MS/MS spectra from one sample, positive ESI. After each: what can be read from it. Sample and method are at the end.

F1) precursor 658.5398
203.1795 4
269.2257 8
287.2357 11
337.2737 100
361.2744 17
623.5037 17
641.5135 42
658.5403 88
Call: Level 3: DG 18:2_20:4 | C41H68O5 | [M+NH4]+. Chain lengths come from the fragments; sn-positions and double-bond positions are open. Eluted at 7.1 min.
Peak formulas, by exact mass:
- m/z 203.1795 C15H23+
- m/z 269.2257 C20H29+
- m/z 287.2357 C20H31O+
- m/z 337.2737 C21H37O3+
- m/z 361.2744 C23H37O3+
- m/z 623.5037 C41H67O4+ (loss of H2O + NH3)
- m/z 641.5135 C41H69O5+ (loss of NH3)
- m/z 658.5403 precursor

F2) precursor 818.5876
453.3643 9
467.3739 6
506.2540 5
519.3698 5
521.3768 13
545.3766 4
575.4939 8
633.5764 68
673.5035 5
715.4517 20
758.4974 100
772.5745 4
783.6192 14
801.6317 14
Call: Level 3: PS 38:1 | C44H84NO10P | [M+H]+. Eluted at 7.1 min.
Peak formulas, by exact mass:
- m/z 467.3739 C28H51O5+
- m/z 506.2540 C23H41NO9P+

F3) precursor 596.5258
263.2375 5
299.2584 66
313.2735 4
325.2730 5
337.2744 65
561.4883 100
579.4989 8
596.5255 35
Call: diacylglycerol; DG 15:0_18:2; C36H66O5; [M+NH4]+. Double-bond positions are not determined. Eluted at 7.2 min.
Peak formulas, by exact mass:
- m/z 263.2375 C18H31O+
- m/z 299.2584 C18H35O3+
- m/z 313.2735 C19H37O3+
- m/z 325.2730 C20H37O3+
- m/z 337.2744 C21H37O3+
- m/z 561.4883 C36H65O4+ (loss of H2O + NH3)
- m/z 579.4989 C36H67O5+ (loss of NH3)
- m/z 596.5255 precursor

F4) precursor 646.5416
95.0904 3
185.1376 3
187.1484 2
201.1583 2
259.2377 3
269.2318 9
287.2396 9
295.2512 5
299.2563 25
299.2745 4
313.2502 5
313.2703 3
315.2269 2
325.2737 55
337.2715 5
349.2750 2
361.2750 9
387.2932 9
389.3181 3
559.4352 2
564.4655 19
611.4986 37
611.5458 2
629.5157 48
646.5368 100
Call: Formula only (level 4): ion C40H72NO5+; adduct uncertain. Eluted at 7.3 min.
Peak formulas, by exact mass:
- m/z 187.1484 C14H19+
- m/z 299.2563 C18H35O3+
- m/z 299.2745 C22H35+
- m/z 325.2737 C20H37O3+
- m/z 337.2715 C21H37O3+
- m/z 349.2750 C22H37O3+
- m/z 361.2750 C23H37O3+
- m/z 559.4352 C35H59O5+ (loss of C5H13N)
- m/z 564.4655 C34H62NO5+ (loss of C6H10)
- m/z 629.5157 C40H69O5+ (loss of NH3)
- m/z 646.5368 precursor

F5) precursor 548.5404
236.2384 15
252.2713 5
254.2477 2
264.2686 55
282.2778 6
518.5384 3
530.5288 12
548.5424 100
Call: The ion is C36H70NO2+. Eluted at 7.3 min.
Peak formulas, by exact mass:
- m/z 236.2384 C16H30N+
- m/z 254.2477 C16H32NO+
- m/z 264.2686 C18H34N+
- m/z 282.2778 C18H36NO+
- m/z 530.5288 C36H68NO+ (loss of H2O)
- m/z 548.5424 precursor

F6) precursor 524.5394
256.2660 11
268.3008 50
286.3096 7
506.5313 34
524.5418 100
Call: Likely formula C34H69NO2 ([M+H]+, ion C34H70NO2+). Eluted at 7.4 min.
Peak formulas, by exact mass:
- m/z 268.3008 C18H38N+
- m/z 286.3096 C18H40NO+
- m/z 506.5313 C34H68NO+ (loss of H2O)
- m/z 524.5418 precursor
Possible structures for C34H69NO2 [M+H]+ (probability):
- N-[(2S,3R)-3-hydroxyoctadecan-2-yl]hexadecanamide, CCCCCCCCCCCCCCCC(=O)NC(C)C(O)CCCCCCCCCCCCCCC: 0.30
- none of these: 0.70

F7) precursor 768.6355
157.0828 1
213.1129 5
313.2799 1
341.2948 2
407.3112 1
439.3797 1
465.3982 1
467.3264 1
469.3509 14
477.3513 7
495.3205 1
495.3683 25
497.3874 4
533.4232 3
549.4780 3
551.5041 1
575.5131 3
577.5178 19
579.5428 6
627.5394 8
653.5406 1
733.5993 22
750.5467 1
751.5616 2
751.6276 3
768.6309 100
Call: The ion is C45H86NO8+. Eluted at 7.4 min.
Peak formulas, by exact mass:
- m/z 213.1129 C11H17O4+
- m/z 439.3797 C27H51O4+
- m/z 469.3509 C27H49O6+
- m/z 495.3683 C29H51O6+
- m/z 497.3874 C29H53O6+
- m/z 551.5041 C35H67O4+
- m/z 577.5178 C37H69O4+
- m/z 733.5993 C45H81O7+ (loss of H2O + NH3)
- m/z 751.6276 C45H85NO7+•
- m/z 768.6309 precursor

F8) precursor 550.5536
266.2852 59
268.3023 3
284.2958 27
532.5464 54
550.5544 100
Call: The ion is C36H72NO2+. Eluted at 7.4 min.
Peak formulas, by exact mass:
- m/z 266.2852 C18H36N+
- m/z 284.2958 C18H38NO+
- m/z 532.5464 C36H70NO+ (loss of H2O)
- m/z 550.5544 precursor

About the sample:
Sample origin: Homo sapiens
Treatment: vehicle control (untreated)
Method: positive ion mode
Material: white adipose tissue
Project: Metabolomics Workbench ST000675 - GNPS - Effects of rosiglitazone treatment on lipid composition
